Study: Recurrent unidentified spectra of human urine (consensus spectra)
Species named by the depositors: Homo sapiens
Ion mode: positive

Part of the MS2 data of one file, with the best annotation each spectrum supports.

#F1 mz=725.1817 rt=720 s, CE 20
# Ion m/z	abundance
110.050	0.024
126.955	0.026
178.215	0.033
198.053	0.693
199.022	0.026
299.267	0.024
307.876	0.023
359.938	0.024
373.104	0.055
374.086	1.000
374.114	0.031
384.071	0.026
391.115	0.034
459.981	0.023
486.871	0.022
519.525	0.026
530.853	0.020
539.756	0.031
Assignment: The ion is C32H34N2NaO16+.
Peak formulas, by exact mass: 374.086 = C16H17NNaO8+; 198.053 = C10H9NNaO2+

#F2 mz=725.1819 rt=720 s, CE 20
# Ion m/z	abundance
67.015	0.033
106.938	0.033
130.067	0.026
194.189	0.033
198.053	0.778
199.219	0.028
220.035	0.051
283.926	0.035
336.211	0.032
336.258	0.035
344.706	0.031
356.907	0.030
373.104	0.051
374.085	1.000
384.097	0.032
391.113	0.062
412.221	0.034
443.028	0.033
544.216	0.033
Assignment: The ion is C32H34N2NaO16+.
Peak formulas, by exact mass: 374.085 = C16H17NNaO8+; 373.104 = C18H17N2O7+; 198.053 = C10H9NNaO2+

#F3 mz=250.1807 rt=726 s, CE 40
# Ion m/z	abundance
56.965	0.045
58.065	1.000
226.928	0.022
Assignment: Likely formula C15H23NO2 ([M+H]+, ion C15H24NO2+).
Peak formulas, by exact mass: 58.065 = C3H8N+ (C12H16O2 lost)
Chance of each structure for C15H23NO2 [M+H]+: N,O-Desmethyltramadol, CN(C)CC1CCCCC1(O)c1cccc(O)c1 0.44; COc1cccc(C2(O)CCCC2CN(C)C)c1 0.03; none of these 0.53

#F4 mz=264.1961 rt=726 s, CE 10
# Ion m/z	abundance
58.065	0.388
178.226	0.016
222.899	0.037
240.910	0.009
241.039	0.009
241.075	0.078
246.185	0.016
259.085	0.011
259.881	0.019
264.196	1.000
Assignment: The ion is C16H26NO2+. Possibly formed in the source.
Peak formulas, by exact mass: 264.196 = C16H26NO2+ precursor; 246.185 = C16H24NO+ (H2O lost); 58.065 = C3H8N+

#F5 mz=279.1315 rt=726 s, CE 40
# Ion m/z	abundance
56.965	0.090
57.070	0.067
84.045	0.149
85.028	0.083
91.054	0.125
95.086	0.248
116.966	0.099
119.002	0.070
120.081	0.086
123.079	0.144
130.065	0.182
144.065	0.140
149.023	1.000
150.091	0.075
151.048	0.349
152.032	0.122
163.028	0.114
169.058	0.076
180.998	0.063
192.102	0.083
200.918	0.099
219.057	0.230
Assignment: Likely formula C12H20N2O4 ([M+Na]+, ion C12H20N2NaO4+). Class: Carboxylic acids and derivatives.
Peak formulas, by exact mass: 192.102 = C11H14NO2+ (CH6NNaO2 lost); 169.058 = C5H10N2NaO3+ (C7H10O lost); 152.032 = C5H7NNaO3+ (C7H13NO lost); 151.048 = C5H8N2NaO2+ (C7H12O2 lost); 150.091 = C9H12NO+ (C3H8NNaO3 lost); 149.023 = C8H5O3+ (C4H15N2NaO lost); 144.065 = C6H10NO3+ (C6H10NNaO lost); 130.065 = C9H8N+ (C3H12NNaO4 lost); 123.079 = C6H12NaO+ (C6H8N2O3 lost); 120.081 = C8H10N+ (C4H10NNaO4 lost); 95.086 = C7H11+ (C5H9N2NaO4 lost); 91.054 = C7H7+ (C5H13N2NaO4 lost); 85.028 = C4H5O2+ (C8H15N2NaO2 lost); 84.045 = C4H6NO+ (C8H14NNaO3 lost); 57.070 = C4H9+

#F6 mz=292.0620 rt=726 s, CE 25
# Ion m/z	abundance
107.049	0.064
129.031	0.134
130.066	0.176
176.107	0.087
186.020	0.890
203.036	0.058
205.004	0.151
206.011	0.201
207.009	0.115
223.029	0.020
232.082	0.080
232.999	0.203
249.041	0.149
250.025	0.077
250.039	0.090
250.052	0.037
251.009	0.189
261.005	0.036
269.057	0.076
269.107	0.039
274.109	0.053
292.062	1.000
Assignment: Likely formula C12H15NO4S ([M+Na]+, ion C12H15NNaO4S+).
Peak formulas, by exact mass: 292.062 = C12H15NNaO4S+ precursor; 207.009 = C8H8NaO3S+ (C4H7NO lost); 203.036 = C6H12NaO4S+ (C6H3N lost); 186.020 = C5H9NNaO3S+ (C7H6O lost); 176.107 = C11H14NO+ (CHNaO3S lost); 130.066 = C9H8N+ (C3H7NaO4S lost); 129.031 = C7H6NaO+ (C5H9NO3S lost); 107.049 = C7H7O+ (C5H8NNaO3S lost)
Chance of each structure for C12H15NO4S [M+Na]+: CC(=O)NC(CSCc1ccc(O)cc1)C(=O)O 0.17; CC(=O)NC(CSCc1ccccc1O)C(=O)O (in silico) 0.03; none of these 0.80

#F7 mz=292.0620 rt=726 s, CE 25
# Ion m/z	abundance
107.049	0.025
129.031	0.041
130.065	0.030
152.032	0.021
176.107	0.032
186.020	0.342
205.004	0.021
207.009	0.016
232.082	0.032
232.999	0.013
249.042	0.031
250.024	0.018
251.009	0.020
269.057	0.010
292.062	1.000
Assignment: Likely formula C12H15NO4S ([M+Na]+, ion C12H15NNaO4S+). Class: Carboxylic acids and derivatives.
Peak formulas, by exact mass: 292.062 = C12H15NNaO4S+ precursor; 207.009 = C8H8NaO3S+ (C4H7NO lost); 186.020 = C5H9NNaO3S+ (C7H6O lost); 176.107 = C11H14NO+ (CHNaO3S lost); 152.032 = C5H7NNaO3+ (C7H8OS lost); 130.065 = C9H8N+ (C3H7NaO4S lost); 129.031 = C7H6NaO+ (C5H9NO3S lost); 107.049 = C7H7O+ (C5H8NNaO3S lost)
Chance of each structure for C12H15NO4S [M+Na]+: CC(=O)NC(CSCc1ccc(O)cc1)C(=O)O 0.17; CC(=O)NC(CSCc1ccccc1O)C(=O)O (in silico) 0.03; none of these 0.80

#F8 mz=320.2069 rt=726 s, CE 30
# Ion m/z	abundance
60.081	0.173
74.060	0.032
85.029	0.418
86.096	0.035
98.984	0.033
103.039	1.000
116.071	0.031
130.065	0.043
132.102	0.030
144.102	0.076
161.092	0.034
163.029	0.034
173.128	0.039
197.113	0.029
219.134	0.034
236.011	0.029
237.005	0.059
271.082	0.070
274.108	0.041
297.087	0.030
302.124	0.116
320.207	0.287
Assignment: acylcarnitine; CAR 8:0;O2; C15H29NO6; [M+H]+.
Peak formulas, by exact mass: 320.207 = C15H30NO6+ precursor; 144.102 = C7H14NO2+ (C8H16O4 lost); 130.065 = C9H8N+ (C6H22O6 lost); 103.039 = C4H7O3+; 85.029 = C4H5O2+; 60.081 = C3H10N+

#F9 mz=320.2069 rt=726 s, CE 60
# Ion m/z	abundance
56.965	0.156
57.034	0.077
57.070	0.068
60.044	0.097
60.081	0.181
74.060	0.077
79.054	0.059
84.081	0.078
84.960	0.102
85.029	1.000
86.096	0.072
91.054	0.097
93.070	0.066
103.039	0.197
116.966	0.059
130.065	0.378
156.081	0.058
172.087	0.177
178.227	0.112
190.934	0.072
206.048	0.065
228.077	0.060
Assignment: Fragments are those of a acylcarnitine. Mass fits CAR 8:0;O2, C15H29NO6, as [M+H]+.
Peak formulas, by exact mass: 156.081 = C11H10N+ (C4H20O6 lost); 130.065 = C9H8N+ (C6H22O6 lost); 103.039 = C4H7O3+; 93.070 = C7H9+; 91.054 = C7H7+; 86.096 = C5H12N+; 85.029 = C4H5O2+; 84.081 = C5H10N+; 79.054 = C6H7+; 74.060 = C3H8NO+; 60.081 = C3H10N+; 60.044 = C2H6NO+; 57.070 = C4H9+; 57.034 = C3H5O+

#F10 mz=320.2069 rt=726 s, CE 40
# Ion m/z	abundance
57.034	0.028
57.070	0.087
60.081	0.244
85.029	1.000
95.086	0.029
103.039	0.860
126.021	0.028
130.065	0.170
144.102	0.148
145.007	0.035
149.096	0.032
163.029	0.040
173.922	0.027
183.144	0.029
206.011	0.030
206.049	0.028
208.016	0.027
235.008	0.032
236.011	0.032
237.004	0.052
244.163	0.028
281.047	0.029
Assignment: Level 3: CAR 8:0;O2 | C15H29NO6 | [M+H]+.
Peak formulas, by exact mass: 144.102 = C7H14NO2+ (C8H16O4 lost); 130.065 = C9H8N+ (C6H22O6 lost); 103.039 = C4H7O3+; 85.029 = C4H5O2+; 60.081 = C3H10N+; 57.070 = C4H9+

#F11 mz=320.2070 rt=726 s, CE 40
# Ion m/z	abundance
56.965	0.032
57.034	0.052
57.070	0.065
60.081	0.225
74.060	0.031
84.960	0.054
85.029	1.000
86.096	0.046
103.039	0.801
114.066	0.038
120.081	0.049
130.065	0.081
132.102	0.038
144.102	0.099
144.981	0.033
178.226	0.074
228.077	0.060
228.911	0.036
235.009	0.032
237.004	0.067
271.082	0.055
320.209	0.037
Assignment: Lipid: CAR 8:0;O2 (C15H29NO6, [M+H]+).
Peak formulas, by exact mass: 320.209 = C15H30NO6+ precursor; 144.102 = C7H14NO2+ (C8H16O4 lost); 130.065 = C9H8N+ (C6H22O6 lost); 120.081 = C8H10N+; 103.039 = C4H7O3+; 86.096 = C5H12N+; 85.029 = C4H5O2+; 60.081 = C3H10N+; 57.070 = C4H9+; 57.034 = C3H5O+

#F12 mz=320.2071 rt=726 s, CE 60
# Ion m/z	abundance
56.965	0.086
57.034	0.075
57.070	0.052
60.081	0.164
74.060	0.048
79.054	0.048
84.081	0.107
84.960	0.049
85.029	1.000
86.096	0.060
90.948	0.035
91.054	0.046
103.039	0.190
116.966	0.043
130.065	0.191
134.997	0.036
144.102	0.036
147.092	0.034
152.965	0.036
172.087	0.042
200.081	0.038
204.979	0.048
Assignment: Fragments are those of a acylcarnitine. Mass fits CAR 8:0;O2, C15H29NO6, as [M+H]+.
Peak formulas, by exact mass: 130.065 = C9H8N+ (C6H22O6 lost); 103.039 = C4H7O3+; 91.054 = C7H7+; 86.096 = C5H12N+; 85.029 = C4H5O2+; 84.081 = C5H10N+; 79.054 = C6H7+; 74.060 = C3H8NO+; 60.081 = C3H10N+; 57.070 = C4H9+; 57.034 = C3H5O+

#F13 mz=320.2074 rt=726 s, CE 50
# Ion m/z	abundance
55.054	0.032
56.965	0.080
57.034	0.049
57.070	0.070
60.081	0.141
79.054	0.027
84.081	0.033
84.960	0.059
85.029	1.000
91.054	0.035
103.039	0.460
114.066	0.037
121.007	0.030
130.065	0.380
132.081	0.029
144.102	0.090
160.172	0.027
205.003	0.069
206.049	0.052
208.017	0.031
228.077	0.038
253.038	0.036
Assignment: acylcarnitine; CAR 8:0;O2; C15H29NO6; [M+H]+.
Peak formulas, by exact mass: 144.102 = C7H14NO2+ (C8H16O4 lost); 130.065 = C9H8N+ (C6H22O6 lost); 103.039 = C4H7O3+; 85.029 = C4H5O2+; 60.081 = C3H10N+; 57.070 = C4H9+; 57.034 = C3H5O+

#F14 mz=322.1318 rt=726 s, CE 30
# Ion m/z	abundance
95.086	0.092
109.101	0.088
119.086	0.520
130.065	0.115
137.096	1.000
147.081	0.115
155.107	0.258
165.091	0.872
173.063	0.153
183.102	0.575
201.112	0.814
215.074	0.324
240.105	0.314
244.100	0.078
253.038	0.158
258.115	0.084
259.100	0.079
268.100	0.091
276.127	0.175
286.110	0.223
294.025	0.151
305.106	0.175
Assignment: Likely formula C13H23NO6S ([M+H]+, ion C13H24NO6S+). Class: Carboxylic acids and derivatives.
Peak formulas, by exact mass: 305.106 = C13H21O6S+ (NH3 lost); 286.110 = C13H20NO4S+ (2 H2O lost); 276.127 = C12H22NO4S+ (CH2O2 lost); 268.100 = C13H18NO3S+ (3 H2O lost); 259.100 = C12H19O4S+ (CH5NO2 lost); 258.115 = C12H20NO3S+ (CH2O2 + H2O lost); 244.100 = C11H18NO3S+ (C2H6O3 lost); 240.105 = C12H18NO2S+ (CH6O4 lost); 215.074 = C10H15O3S+ (C3H9NO3 lost); 201.112 = C10H17O4+ (C3H7NO2S lost); 183.102 = C10H15O3+ (C3H9NO3S lost); 173.063 = C8H13O2S+ (C5H11NO4 lost); 165.091 = C10H13O2+ (C3H11NO4S lost); 155.107 = C9H15O2+ (C4H9NO4S lost); 147.081 = C10H11O+ (C3H13NO5S lost); 137.096 = C9H13O+ (C4H11NO5S lost); 130.065 = C9H8N+ (C4H16O6S lost); 119.086 = C9H11+; 109.101 = C8H13+; 95.086 = C7H11+
Chance of each structure for C13H23NO6S [M+H]+: NC(CSC(CCCCCCC(=O)O)CC(=O)O)C(=O)O (in silico) 0.13; none of these 0.87

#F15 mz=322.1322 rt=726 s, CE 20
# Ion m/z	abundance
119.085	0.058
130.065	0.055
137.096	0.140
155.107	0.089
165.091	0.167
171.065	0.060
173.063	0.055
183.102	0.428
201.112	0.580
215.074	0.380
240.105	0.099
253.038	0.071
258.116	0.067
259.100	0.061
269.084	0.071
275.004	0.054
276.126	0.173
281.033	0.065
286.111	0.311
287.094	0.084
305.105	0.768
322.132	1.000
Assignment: Likely formula C13H23NO6S ([M+H]+, ion C13H24NO6S+). Class: Carboxylic acids and derivatives.
Peak formulas, by exact mass: 322.132 = C13H24NO6S+ precursor; 305.105 = C13H21O6S+ (NH3 lost); 286.111 = C13H20NO4S+ (2 H2O lost); 276.126 = C12H22NO4S+ (CH2O2 lost); 269.084 = C13H17O4S+ (2 H2O + NH3 lost); 259.100 = C12H19O4S+ (CH5NO2 lost); 258.116 = C12H20NO3S+ (CH2O2 + H2O lost); 240.105 = C12H18NO2S+ (CH6O4 lost); 215.074 = C10H15O3S+ (C3H9NO3 lost); 201.112 = C10H17O4+ (C3H7NO2S lost); 183.102 = C10H15O3+ (C3H9NO3S lost); 173.063 = C8H13O2S+ (C5H11NO4 lost); 171.065 = C8H11O4+ (C5H13NO2S lost); 165.091 = C10H13O2+ (C3H11NO4S lost); 155.107 = C9H15O2+ (C4H9NO4S lost); 137.096 = C9H13O+ (C4H11NO5S lost); 130.065 = C9H8N+ (C4H16O6S lost); 119.085 = C9H11+

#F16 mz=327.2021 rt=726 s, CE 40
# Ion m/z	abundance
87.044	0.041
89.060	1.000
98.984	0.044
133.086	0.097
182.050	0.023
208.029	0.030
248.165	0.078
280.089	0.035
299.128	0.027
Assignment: [M+H]+ of C14H30O8: heptaethylene glycol, OCCOCCOCCOCCOCCOCCOCCO. Class: Organooxygen compounds.
Peak formulas, by exact mass: 133.086 = C6H13O3+ from *CCOCCOCCO; 89.060 = C4H9O2+ from *CCOCCO; 87.044 = C4H7O2+
Chance of each structure for C14H30O8 [M+H]+: heptaethylene glycol, OCCOCCOCCOCCOCCOCCOCCO 0.97; none of these 0.03

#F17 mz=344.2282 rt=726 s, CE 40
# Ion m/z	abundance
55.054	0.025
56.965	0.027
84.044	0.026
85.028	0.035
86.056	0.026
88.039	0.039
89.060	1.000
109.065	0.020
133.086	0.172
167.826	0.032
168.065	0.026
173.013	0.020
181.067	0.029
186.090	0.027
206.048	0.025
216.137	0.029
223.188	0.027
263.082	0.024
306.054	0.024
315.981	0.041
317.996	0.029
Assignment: [M+NH4]+ of C14H30O8: heptaethylene glycol, OCCOCCOCCOCCOCCOCCOCCO.
Peak formulas, by exact mass: 133.086 = C6H13O3+ from *CCOCCOCCO; 89.060 = C4H9O2+ from *CCOCCO
Chance of each structure for C14H30O8 [M+NH4]+: heptaethylene glycol, OCCOCCOCCOCCOCCOCCOCCO 0.93; none of these 0.07

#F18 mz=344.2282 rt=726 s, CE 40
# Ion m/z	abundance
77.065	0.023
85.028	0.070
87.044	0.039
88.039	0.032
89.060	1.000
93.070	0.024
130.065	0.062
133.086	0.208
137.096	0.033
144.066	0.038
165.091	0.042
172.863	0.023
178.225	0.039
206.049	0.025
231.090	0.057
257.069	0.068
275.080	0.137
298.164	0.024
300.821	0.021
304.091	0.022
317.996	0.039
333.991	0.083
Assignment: [M+NH4]+ of C14H30O8: heptaethylene glycol, OCCOCCOCCOCCOCCOCCOCCO. Class: Organooxygen compounds.
Peak formulas, by exact mass: 165.091 = C10H13O2+ (C4H21NO6 lost); 133.086 = C6H13O3+ from *CCOCCOCCO; 89.060 = C4H9O2+ from *CCOCCO; 85.028 = C4H5O2+
Chance of each structure for C14H30O8 [M+NH4]+: heptaethylene glycol, OCCOCCOCCOCCOCCOCCOCCO 0.92; none of these 0.08

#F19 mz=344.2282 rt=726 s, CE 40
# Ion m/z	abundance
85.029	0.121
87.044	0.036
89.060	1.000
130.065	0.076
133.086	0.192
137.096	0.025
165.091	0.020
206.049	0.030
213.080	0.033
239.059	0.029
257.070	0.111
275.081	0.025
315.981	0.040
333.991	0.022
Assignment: [M+NH4]+ of C14H30O8: heptaethylene glycol, OCCOCCOCCOCCOCCOCCOCCO. Class: Organooxygen compounds.
Peak formulas, by exact mass: 133.086 = C6H13O3+ from *CCOCCOCCO; 89.060 = C4H9O2+ from *CCOCCO; 85.029 = C4H5O2+
Chance of each structure for C14H30O8 [M+NH4]+: heptaethylene glycol, OCCOCCOCCOCCOCCOCCOCCO 0.94; none of these 0.06

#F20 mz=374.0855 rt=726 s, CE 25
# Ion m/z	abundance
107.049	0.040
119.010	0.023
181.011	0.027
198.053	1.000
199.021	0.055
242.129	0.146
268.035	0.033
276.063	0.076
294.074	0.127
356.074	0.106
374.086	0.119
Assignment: The ion is C16H17NNaO8+. Possibly formed in the source.
Peak formulas, by exact mass: 374.086 = C16H17NNaO8+ precursor; 356.074 = C16H15NNaO7+ (H2O lost); 294.074 = C15H13NNaO4+ (CH4O4 lost); 199.021 = C6H8NaO6+ (C10H9NO2 lost); 198.053 = C10H9NNaO2+ (C6H8O6 lost); 107.049 = C7H7O+

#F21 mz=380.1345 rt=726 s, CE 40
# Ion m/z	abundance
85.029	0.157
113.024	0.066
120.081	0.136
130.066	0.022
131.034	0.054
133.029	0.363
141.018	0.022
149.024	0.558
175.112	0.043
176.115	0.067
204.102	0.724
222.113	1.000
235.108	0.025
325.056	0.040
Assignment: The ion is C18H22NO8+.
Peak formulas, by exact mass: 222.113 = C12H16NO3+ (C6H6O5 lost); 204.102 = C12H14NO2+ (C6H8O6 lost); 175.112 = C12H15O+; 149.024 = C8H5O3+; 133.029 = C8H5O2+; 131.034 = C5H7O4+; 120.081 = C8H10N+; 113.024 = C5H5O3+; 85.029 = C4H5O2+

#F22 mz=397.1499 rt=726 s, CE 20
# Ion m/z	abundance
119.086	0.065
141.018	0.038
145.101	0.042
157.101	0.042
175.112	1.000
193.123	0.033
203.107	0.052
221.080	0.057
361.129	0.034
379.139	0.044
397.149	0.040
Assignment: The ion is C19H25O9+. Class: Organooxygen compounds.
Peak formulas, by exact mass: 397.149 = C19H25O9+ precursor; 379.139 = C19H23O8+ (H2O lost); 203.107 = C13H15O2+ (C6H10O7 lost); 175.112 = C12H15O+; 157.101 = C12H13+; 145.101 = C11H13+; 119.086 = C9H11+

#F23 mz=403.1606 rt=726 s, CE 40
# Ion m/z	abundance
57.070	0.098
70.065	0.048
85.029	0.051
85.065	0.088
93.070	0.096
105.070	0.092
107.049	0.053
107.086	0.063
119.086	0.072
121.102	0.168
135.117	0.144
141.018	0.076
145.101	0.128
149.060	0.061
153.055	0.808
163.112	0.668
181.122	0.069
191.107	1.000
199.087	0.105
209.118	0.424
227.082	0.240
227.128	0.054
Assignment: Likely formula C18H26O10 ([M+H]+, ion C18H27O10+).
Peak formulas, by exact mass: 227.128 = C12H19O4+ (C6H8O6 lost); 209.118 = C12H17O3+ (C6H10O7 lost); 191.107 = C12H15O2+; 181.122 = C11H17O2+; 163.112 = C11H15O+; 153.055 = C8H9O3+; 149.060 = C9H9O2+; 145.101 = C11H13+; 141.018 = C6H5O4+; 135.117 = C10H15+; 121.102 = C9H13+; 119.086 = C9H11+; 107.086 = C8H11+; 107.049 = C7H7O+; 105.070 = C8H9+; 93.070 = C7H9+; 85.065 = C5H9O+; 85.029 = C4H5O2+; 57.070 = C4H9+

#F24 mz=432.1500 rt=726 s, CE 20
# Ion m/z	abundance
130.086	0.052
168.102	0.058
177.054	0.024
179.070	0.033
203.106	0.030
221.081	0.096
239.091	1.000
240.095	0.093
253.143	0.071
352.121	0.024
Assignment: Likely formula C18H22O11 ([M+NH4]+, ion C18H26NO11+). Class: Organooxygen compounds.
Peak formulas, by exact mass: 253.143 = C14H21O4+ (C4H5NO7 lost); 239.091 = C12H15O5+ (C6H11NO6 lost); 221.081 = C12H13O4+; 168.102 = C9H14NO2+

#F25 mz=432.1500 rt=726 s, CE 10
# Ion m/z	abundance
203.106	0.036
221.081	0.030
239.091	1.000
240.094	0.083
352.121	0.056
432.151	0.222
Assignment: Likely formula C18H22O11 ([M+NH4]+, ion C18H26NO11+). Class: Organooxygen compounds.
Peak formulas, by exact mass: 432.151 = C18H26NO11+ precursor; 239.091 = C12H15O5+ (C6H11NO6 lost)
